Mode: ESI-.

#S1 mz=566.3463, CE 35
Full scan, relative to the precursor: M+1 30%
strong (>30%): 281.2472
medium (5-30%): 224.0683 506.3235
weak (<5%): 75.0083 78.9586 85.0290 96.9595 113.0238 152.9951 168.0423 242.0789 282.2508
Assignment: Fragments are those of a lysophosphatidylcholine. Mass fits LPC 18:1, C26H52NO7P, as [M+HCOO]-. Observed at 8.2 min.
Assigned peaks: 224.0683 C7H15NO5P- | 281.2472 C18H33O2- | 506.3235 C25H49NO7P-

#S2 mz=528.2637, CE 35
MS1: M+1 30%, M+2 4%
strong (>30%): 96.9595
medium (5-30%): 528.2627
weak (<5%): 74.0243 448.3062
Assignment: C26H42NO8S-; most likely C26H43NO8S as [M-H]-. No structure assigned. Class: Steroids and steroid derivatives. Observed at 8.3 min.
Assigned peaks: 74.0243 C2H4NO2- | 96.9595 HO4S- | 528.2627 C26H42NO8S- precursor
Chance of each structure for C26H43NO8S [M-H]-: CC(CCC(=O)NCC(=O)O)C1CCC2C3C(O)CC4CC(OS(=O)(=O)O)CCC4(C)C3CCC12C: 0.22 | glycochenodeoxycholic acid 7-sulfate, CC(CCC(=O)NCC(=O)O)C1CCC2C3C(OS(=O)(=O)O)CC4CC(O)CCC4(C)C3CCC12C: 0.09 | other: 0.69

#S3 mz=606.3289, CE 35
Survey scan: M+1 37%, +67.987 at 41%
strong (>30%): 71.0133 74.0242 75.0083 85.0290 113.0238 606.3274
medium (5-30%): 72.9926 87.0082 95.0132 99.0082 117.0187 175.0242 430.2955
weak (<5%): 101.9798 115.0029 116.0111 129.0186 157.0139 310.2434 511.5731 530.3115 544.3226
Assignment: C32H48NO10-; most likely C32H49NO10 as [M-H]-. No structure assigned. Observed at 8.2 min.
Assigned peaks: 71.0133 C3H3O2- | 72.9926 C2HO3- | 74.0242 C2H4NO2- | 75.0083 C2H3O3- | 85.0290 C4H5O2- | 87.0082 C3H3O3- | 95.0132 C5H3O2- | 99.0082 C4H3O3- | 113.0238 C5H5O3- | 115.0029 C4H3O4- | 117.0187 C4H5O4- | 129.0186 C5H5O4- | 175.0242 C6H7O6- | 606.3274 C32H48NO10- precursor
Chance of each structure for C32H49NO10 [M-H]-: CC(CCC(=O)NCC(=O)O)C1CCC2C3CC=C4CC(OC5OC(C(=O)O)C(O)C(O)C5O)CCC4(C)C3CCC12C (in silico): 0.17 | other: 0.83

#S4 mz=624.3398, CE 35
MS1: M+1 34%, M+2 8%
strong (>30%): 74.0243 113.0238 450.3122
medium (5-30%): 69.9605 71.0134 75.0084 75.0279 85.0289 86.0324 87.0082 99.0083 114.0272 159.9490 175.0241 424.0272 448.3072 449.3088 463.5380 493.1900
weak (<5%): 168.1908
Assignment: C32H50NO11-; most likely C32H51NO11 as [M-H]-. No structure assigned. Class: Steroids and steroid derivatives. Observed at 8.2 min.
Assigned peaks: 71.0134 C3H3O2- | 74.0243 C2H4NO2- | 75.0084 C2H3O3- | 85.0289 C4H5O2- | 87.0082 C3H3O3- | 99.0083 C4H3O3- | 113.0238 C5H5O3- | 175.0241 C6H7O6- | 449.3088 C23H45O8- | 450.3122 C30H42O3-•
Chance of each structure for C32H51NO11 [M-H]-: Glycochenodeoxycholic acid 3-glucuronide, CC(CCC(=O)NCC(=O)O)C1CCC2C3C(O)CC4CC(OC5OC(C(=O)O)C(O)C(O)C5O)CCC4(C)C3CCC12C: 0.18 | CC(CCC(=O)NCC(=O)O)C1CCC2C3CCC4CC(OC5OC(C(=O)O)C(O)C(O)C5O)CCC4(C)C3CC(O)C12C (in silico): 0.03 | other: 0.79

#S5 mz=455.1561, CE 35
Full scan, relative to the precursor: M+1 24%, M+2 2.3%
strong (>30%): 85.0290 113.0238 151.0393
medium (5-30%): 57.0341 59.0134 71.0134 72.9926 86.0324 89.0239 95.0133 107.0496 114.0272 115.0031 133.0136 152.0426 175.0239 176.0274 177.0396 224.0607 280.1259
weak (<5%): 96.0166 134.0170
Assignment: C21H27O11-; most likely C21H28O11 as [M-H]-. No structure assigned. Observed at 8.3 min.
Assigned peaks: 57.0341 C3H5O- | 59.0134 C2H3O2- | 71.0134 C3H3O2- | 72.9926 C2HO3- | 85.0290 C4H5O2- | 89.0239 C3H5O3- | 95.0133 C5H3O2- | 107.0496 C7H7O- | 113.0238 C5H5O3- | 115.0031 C4H3O4- | 133.0136 C4H5O5- | 151.0393 C8H7O3- | 175.0239 C6H7O6- | 177.0396 C6H9O6-

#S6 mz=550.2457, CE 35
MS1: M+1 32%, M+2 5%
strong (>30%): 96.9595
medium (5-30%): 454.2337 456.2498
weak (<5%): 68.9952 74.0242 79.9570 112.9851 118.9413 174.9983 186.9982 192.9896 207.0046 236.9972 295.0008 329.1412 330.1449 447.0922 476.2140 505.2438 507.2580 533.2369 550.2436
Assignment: C26H41NNaO8S-; most likely C26H43NO8S as [M+Na-2H]-. No structure assigned. Class: Steroids and steroid derivatives. This ion alone may not settle the call. Observed at 8.4 min.
Assigned peaks: 74.0242 C2H4NO2- | 96.9595 HO4S- | 550.2436 C26H41NNaO8S- precursor

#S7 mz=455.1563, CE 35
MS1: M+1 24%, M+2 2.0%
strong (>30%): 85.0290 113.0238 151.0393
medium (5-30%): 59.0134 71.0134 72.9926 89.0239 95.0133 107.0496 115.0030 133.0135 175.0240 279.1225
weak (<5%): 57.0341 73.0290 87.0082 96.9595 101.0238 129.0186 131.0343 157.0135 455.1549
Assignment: C21H27O11-; most likely C21H28O11 as [M-H]-. No structure assigned. Observed at 8.3 min.
Assigned peaks: 57.0341 C3H5O- | 59.0134 C2H3O2- | 71.0134 C3H3O2- | 72.9926 C2HO3- | 85.0290 C4H5O2- | 89.0239 C3H5O3- | 95.0133 C5H3O2- | 107.0496 C7H7O- | 113.0238 C5H5O3- | 115.0030 C4H3O4- | 133.0135 C4H5O5- | 151.0393 C8H7O3- | 175.0240 C6H7O6- | 279.1225 C15H19O5- | 455.1549 C21H27O11- precursor

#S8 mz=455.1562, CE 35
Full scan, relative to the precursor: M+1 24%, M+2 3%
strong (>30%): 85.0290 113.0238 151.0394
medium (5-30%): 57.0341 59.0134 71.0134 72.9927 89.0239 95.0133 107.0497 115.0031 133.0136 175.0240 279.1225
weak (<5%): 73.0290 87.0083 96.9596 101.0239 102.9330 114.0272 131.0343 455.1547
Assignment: C21H27O11-; most likely C21H28O11 as [M-H]-. No structure assigned. Observed at 8.2 min.
Assigned peaks: 57.0341 C3H5O- | 59.0134 C2H3O2- | 71.0134 C3H3O2- | 72.9927 C2HO3- | 85.0290 C4H5O2- | 89.0239 C3H5O3- | 95.0133 C5H3O2- | 107.0497 C7H7O- | 113.0238 C5H5O3- | 115.0031 C4H3O4- | 133.0136 C4H5O5- | 151.0394 C8H7O3- | 175.0240 C6H7O6- | 279.1225 C15H19O5- | 455.1547 C21H27O11- precursor

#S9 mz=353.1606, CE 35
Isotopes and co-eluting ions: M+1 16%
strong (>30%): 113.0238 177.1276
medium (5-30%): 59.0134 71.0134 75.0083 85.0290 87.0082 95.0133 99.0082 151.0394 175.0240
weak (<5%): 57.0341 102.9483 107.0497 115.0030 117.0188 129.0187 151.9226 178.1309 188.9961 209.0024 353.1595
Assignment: C18H25O7-; most likely C18H26O7 as [M-H]-. No structure assigned. Class: Organooxygen compounds. Observed at 8.4 min.
Assigned peaks: 57.0341 C3H5O- | 59.0134 C2H3O2- | 71.0134 C3H3O2- | 75.0083 C2H3O3- | 85.0290 C4H5O2- | 87.0082 C3H3O3- | 95.0133 C5H3O2- | 99.0082 C4H3O3- | 107.0497 C7H7O- | 113.0238 C5H5O3- | 117.0188 C4H5O4- | 151.0394 C8H7O3- | 175.0240 C6H7O6- | 177.1276 C12H17O- | 353.1595 C18H25O7- precursor
Chance of each structure for C18H26O7 [M-H]-: Propofol .beta.-Glucuronide, CC(C)c1cccc(C(C)C)c1OC1OC(C(=O)O)C(O)C(O)C1O: 0.50 | CCCCCCc1ccc(OC2OC(C(=O)O)C(O)C(O)C2O)cc1 (in silico): 0.03 | other: 0.47

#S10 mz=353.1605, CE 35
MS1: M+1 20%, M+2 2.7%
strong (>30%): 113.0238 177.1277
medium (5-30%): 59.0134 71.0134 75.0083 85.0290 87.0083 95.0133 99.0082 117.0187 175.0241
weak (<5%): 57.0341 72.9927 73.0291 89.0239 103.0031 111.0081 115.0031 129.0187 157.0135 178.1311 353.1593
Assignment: Ion formula C18H25O7-; adduct and structure open. Class: Organooxygen compounds. Observed at 8.3 min.
Assigned peaks: 57.0341 C3H5O- | 59.0134 C2H3O2- | 71.0134 C3H3O2- | 75.0083 C2H3O3- | 85.0290 C4H5O2- | 87.0083 C3H3O3- | 95.0133 C5H3O2- | 99.0082 C4H3O3- | 113.0238 C5H5O3- | 117.0187 C4H5O4- | 175.0241 C6H7O6- | 177.1277 C12H17O- | 353.1593 C18H25O7- precursor

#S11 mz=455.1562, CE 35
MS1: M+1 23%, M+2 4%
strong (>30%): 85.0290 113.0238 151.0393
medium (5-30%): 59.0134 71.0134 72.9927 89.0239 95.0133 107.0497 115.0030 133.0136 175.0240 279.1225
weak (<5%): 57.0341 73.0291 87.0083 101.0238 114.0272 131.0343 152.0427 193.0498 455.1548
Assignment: C21H27O11-; most likely C21H28O11 as [M-H]-. No structure assigned. Observed at 8.1 min.
Assigned peaks: 57.0341 C3H5O- | 59.0134 C2H3O2- | 71.0134 C3H3O2- | 72.9927 C2HO3- | 85.0290 C4H5O2- | 89.0239 C3H5O3- | 95.0133 C5H3O2- | 107.0497 C7H7O- | 113.0238 C5H5O3- | 115.0030 C4H3O4- | 133.0136 C4H5O5- | 151.0393 C8H7O3- | 175.0240 C6H7O6- | 279.1225 C15H19O5- | 455.1548 C21H27O11- precursor

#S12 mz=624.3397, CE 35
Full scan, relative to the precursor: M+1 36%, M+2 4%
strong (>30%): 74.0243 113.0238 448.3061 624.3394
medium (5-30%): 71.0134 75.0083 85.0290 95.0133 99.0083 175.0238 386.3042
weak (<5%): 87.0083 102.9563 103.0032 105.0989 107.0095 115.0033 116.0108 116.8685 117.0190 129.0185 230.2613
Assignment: C32H50NO11-; most likely C32H51NO11 as [M-H]-. No structure assigned. Class: Steroids and steroid derivatives. Observed at 8.3 min.
Assigned peaks: 71.0134 C3H3O2- | 74.0243 C2H4NO2- | 75.0083 C2H3O3- | 85.0290 C4H5O2- | 87.0083 C3H3O3- | 95.0133 C5H3O2- | 99.0083 C4H3O3- | 113.0238 C5H5O3- | 115.0033 C4H3O4- | 175.0238 C6H7O6- | 386.3042 C25H40NO2- | 624.3394 C32H50NO11- precursor
Chance of each structure for C32H51NO11 [M-H]-: Glycochenodeoxycholic acid 3-glucuronide, CC(CCC(=O)NCC(=O)O)C1CCC2C3C(O)CC4CC(OC5OC(C(=O)O)C(O)C(O)C5O)CCC4(C)C3CCC12C: 0.18 | CC(CCC(=O)NCC(=O)O)C1CCC2C3CCC4CC(OC5OC(C(=O)O)C(O)C(O)C5O)CCC4(C)C3CC(O)C12C (in silico): 0.04 | other: 0.78

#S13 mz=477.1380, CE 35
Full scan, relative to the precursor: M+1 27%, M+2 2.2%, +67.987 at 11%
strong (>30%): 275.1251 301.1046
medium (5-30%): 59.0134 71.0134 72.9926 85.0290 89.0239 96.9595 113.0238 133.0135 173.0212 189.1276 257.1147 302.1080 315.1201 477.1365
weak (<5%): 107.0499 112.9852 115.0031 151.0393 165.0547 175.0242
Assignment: C21H26NaO11-; most likely C21H28O11 as [M+Na-2H]-. No structure assigned. This ion alone may not settle the call. Observed at 8.1 min.
Assigned peaks: 59.0134 C2H3O2- | 71.0134 C3H3O2- | 72.9926 C2HO3- | 85.0290 C4H5O2- | 89.0239 C3H5O3- | 113.0238 C5H5O3- | 133.0135 C4H5O5- | 173.0212 C8H6NaO3- | 175.0242 C6H7O6- | 189.1276 C13H17O- | 257.1147 C14H18NaO3- | 275.1251 C14H20NaO4- | 301.1046 C15H18NaO5- | 315.1201 C16H20NaO5- | 477.1365 C21H26NaO11- precursor

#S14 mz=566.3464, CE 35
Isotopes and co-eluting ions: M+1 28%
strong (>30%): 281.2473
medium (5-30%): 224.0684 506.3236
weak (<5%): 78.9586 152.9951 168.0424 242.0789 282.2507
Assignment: Fragments are those of a lysophosphatidylcholine. Mass fits LPC 18:1, C26H52NO7P, as [M+HCOO]-. Double-bond position and branching are not determined. Observed at 8.1 min.
Assigned peaks: 78.9586 O3P- | 224.0684 C7H15NO5P- | 281.2473 C18H33O2- | 506.3236 C25H49NO7P-

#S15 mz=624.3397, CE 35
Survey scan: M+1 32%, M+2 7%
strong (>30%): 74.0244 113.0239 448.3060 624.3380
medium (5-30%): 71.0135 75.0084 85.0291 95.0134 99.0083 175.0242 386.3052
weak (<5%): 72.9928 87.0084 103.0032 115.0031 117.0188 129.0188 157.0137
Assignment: C32H50NO11-; most likely C32H51NO11 as [M-H]-. No structure assigned. Observed at 8.2 min.
Assigned peaks: 71.0135 C3H3O2- | 74.0244 C2H4NO2- | 75.0084 C2H3O3- | 85.0291 C4H5O2- | 95.0134 C5H3O2- | 99.0083 C4H3O3- | 113.0239 C5H5O3- | 115.0031 C4H3O4- | 175.0242 C6H7O6- | 386.3052 C25H40NO2- | 624.3380 C32H50NO11- precursor
Chance of each structure for C32H51NO11 [M-H]-: Glycochenodeoxycholic acid 3-glucuronide, CC(CCC(=O)NCC(=O)O)C1CCC2C3C(O)CC4CC(OC5OC(C(=O)O)C(O)C(O)C5O)CCC4(C)C3CCC12C: 0.18 | CC(CCC(=O)NCC(=O)O)C1CCC2C3CCC4CC(OC5OC(C(=O)O)C(O)C(O)C5O)CCC4(C)C3CC(O)C12C (in silico): 0.04 | other: 0.78

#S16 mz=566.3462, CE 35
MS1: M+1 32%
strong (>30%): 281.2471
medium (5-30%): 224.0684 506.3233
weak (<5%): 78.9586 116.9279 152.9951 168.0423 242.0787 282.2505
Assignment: Lipid: LPC 18:1 (C26H52NO7P, [M+HCOO]-). Observed at 8.3 min.
Assigned peaks: 224.0684 C7H15NO5P- | 281.2471 C18H33O2- | 506.3233 C25H49NO7P-

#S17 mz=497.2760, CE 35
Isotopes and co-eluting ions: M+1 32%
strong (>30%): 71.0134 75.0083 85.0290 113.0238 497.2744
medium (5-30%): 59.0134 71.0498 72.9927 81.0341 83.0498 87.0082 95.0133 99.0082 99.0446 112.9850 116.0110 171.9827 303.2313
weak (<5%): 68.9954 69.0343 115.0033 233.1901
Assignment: C26H41O9-; most likely C26H42O9 as [M-H]-. No structure assigned. Observed at 8.4 min.
Assigned peaks: 59.0134 C2H3O2- | 69.0343 C4H5O- | 71.0134 C3H3O2- | 71.0498 C4H7O- | 72.9927 C2HO3- | 75.0083 C2H3O3- | 81.0341 C5H5O- | 83.0498 C5H7O- | 85.0290 C4H5O2- | 87.0082 C3H3O3- | 95.0133 C5H3O2- | 99.0082 C4H3O3- | 99.0446 C5H7O2- | 113.0238 C5H5O3- | 115.0033 C4H3O4- | 233.1901 C16H25O- | 303.2313 C20H31O2- | 497.2744 C26H41O9- precursor

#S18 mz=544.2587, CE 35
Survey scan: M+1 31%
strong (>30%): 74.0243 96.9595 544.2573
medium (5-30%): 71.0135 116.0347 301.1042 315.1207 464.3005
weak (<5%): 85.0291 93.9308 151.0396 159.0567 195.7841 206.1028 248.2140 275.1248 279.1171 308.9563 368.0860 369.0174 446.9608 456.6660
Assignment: C26H42NO9S-; most likely C26H43NO9S as [M-H]-. No structure assigned. Class: Steroids and steroid derivatives. Observed at 8.1 min.
Assigned peaks: 71.0135 C3H3O2- | 74.0243 C2H4NO2- | 96.9595 HO4S- | 116.0347 C4H6NO3- | 464.3005 C26H42NO6- | 544.2573 C26H42NO9S- precursor

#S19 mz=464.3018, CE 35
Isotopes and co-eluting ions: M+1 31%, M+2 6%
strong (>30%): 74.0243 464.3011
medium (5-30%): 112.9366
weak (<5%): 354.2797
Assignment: Ion formula C26H42NO6-; adduct and structure open. Class: Steroids and steroid derivatives. May be an in-source fragment. Observed at 8.1 min.
Assigned peaks: 74.0243 C2H4NO2- | 464.3011 C26H42NO6- precursor

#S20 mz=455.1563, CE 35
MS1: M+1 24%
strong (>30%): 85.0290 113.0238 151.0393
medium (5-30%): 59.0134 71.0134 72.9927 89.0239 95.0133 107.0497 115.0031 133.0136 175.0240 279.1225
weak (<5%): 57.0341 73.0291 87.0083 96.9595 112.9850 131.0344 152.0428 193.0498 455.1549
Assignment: C21H27O11-; most likely C21H28O11 as [M-H]-. No structure assigned. Observed at 8.4 min.
Assigned peaks: 57.0341 C3H5O- | 59.0134 C2H3O2- | 71.0134 C3H3O2- | 72.9927 C2HO3- | 85.0290 C4H5O2- | 89.0239 C3H5O3- | 95.0133 C5H3O2- | 107.0497 C7H7O- | 113.0238 C5H5O3- | 115.0031 C4H3O4- | 133.0136 C4H5O5- | 151.0393 C8H7O3- | 175.0240 C6H7O6- | 279.1225 C15H19O5- | 455.1549 C21H27O11- precursor

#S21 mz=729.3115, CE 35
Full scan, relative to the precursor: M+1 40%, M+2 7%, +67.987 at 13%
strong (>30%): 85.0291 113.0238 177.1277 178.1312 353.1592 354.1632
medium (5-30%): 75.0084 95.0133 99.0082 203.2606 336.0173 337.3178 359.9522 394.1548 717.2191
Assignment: Ion formula C36H50NaO14-; adduct and structure open. This ion alone may not settle the call. Observed at 8.3 min.
Assigned peaks: 75.0084 C2H3O3- | 85.0291 C4H5O2- | 95.0133 C5H3O2- | 99.0082 C4H3O3- | 113.0238 C5H5O3- | 177.1277 C12H17O- | 353.1592 C18H25O7- | 394.1548 C27H22O3-•

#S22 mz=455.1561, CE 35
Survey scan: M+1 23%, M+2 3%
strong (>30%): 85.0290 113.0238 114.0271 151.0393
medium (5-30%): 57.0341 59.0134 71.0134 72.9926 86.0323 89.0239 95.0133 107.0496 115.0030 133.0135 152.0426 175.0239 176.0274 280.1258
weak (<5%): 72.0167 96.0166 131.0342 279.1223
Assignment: C21H27O11-; most likely C21H28O11 as [M-H]-. No structure assigned. Observed at 8.2 min.
Assigned peaks: 57.0341 C3H5O- | 59.0134 C2H3O2- | 71.0134 C3H3O2- | 72.9926 C2HO3- | 85.0290 C4H5O2- | 89.0239 C3H5O3- | 95.0133 C5H3O2- | 107.0496 C7H7O- | 113.0238 C5H5O3- | 115.0030 C4H3O4- | 133.0135 C4H5O5- | 151.0393 C8H7O3- | 175.0239 C6H7O6- | 279.1223 C15H19O5-

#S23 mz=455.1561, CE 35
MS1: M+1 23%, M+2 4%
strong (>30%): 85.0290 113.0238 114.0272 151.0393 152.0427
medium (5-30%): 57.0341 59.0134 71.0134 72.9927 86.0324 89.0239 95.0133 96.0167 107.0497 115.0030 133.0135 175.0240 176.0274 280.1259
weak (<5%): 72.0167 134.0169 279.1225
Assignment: C21H27O11-; most likely C21H28O11 as [M-H]-. No structure assigned. Observed at 8.1 min.
Assigned peaks: 57.0341 C3H5O- | 59.0134 C2H3O2- | 71.0134 C3H3O2- | 72.9927 C2HO3- | 85.0290 C4H5O2- | 89.0239 C3H5O3- | 95.0133 C5H3O2- | 107.0497 C7H7O- | 113.0238 C5H5O3- | 115.0030 C4H3O4- | 133.0135 C4H5O5- | 151.0393 C8H7O3- | 175.0240 C6H7O6- | 279.1225 C15H19O5-

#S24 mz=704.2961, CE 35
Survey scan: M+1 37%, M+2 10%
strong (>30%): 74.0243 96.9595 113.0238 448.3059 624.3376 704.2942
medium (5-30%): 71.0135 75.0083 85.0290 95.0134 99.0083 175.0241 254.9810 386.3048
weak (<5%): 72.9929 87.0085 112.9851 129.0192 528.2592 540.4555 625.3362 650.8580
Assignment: C32H50NO14S-; most likely C32H51NO14S as [M-H]-. No structure assigned. Observed at 8.3 min.
Assigned peaks: 71.0135 C3H3O2- | 72.9929 C2HO3- | 74.0243 C2H4NO2- | 75.0083 C2H3O3- | 85.0290 C4H5O2- | 87.0085 C3H3O3- | 95.0134 C5H3O2- | 96.9595 HO4S- | 99.0083 C4H3O3- | 113.0238 C5H5O3- | 175.0241 C6H7O6- | 254.9810 C6H7O9S- | 386.3048 C25H40NO2- | 448.3059 C26H42NO5- | 624.3376 C32H50NO11- | 704.2942 C32H50NO14S- precursor
Chance of each structure for C32H51NO14S [M-H]-: CC(CCC(=O)NCC(=O)O)C1CCC2C3C(O)CC4CC(OC5OC(C(=O)O)C(O)C(OS(=O)(=O)O)C5O)CCC4(C)C3CCC12C (in silico): 0.11 | other: 0.89

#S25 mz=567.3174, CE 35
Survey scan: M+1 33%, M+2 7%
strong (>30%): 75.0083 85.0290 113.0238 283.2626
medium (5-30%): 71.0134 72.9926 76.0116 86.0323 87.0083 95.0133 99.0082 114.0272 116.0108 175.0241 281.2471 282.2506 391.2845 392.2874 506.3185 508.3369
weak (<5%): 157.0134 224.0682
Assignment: Ion formula C30H47O10-; adduct and structure open. Observed at 8.2 min.
Assigned peaks: 71.0134 C3H3O2- | 72.9926 C2HO3- | 75.0083 C2H3O3- | 85.0290 C4H5O2- | 87.0083 C3H3O3- | 95.0133 C5H3O2- | 99.0082 C4H3O3- | 113.0238 C5H5O3- | 157.0134 C6H5O5- | 175.0241 C6H7O6- | 281.2471 C18H33O2- | 283.2626 C18H35O2- | 391.2845 C24H39O4-

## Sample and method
Organism: Homo sapiens
Acquired on: Thermo Orbitrap Fusion Lumos Tribrid
Preparation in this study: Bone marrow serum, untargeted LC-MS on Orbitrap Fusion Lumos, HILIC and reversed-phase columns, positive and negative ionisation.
This injection: treatment: CD19 CAR T cell therapy; method: reversed-phase negative; material: bone marrow serum; clinical group: leukemia, long-term responder to CD19 CAR T therapy; time: day 28 after CAR T infusion
Project: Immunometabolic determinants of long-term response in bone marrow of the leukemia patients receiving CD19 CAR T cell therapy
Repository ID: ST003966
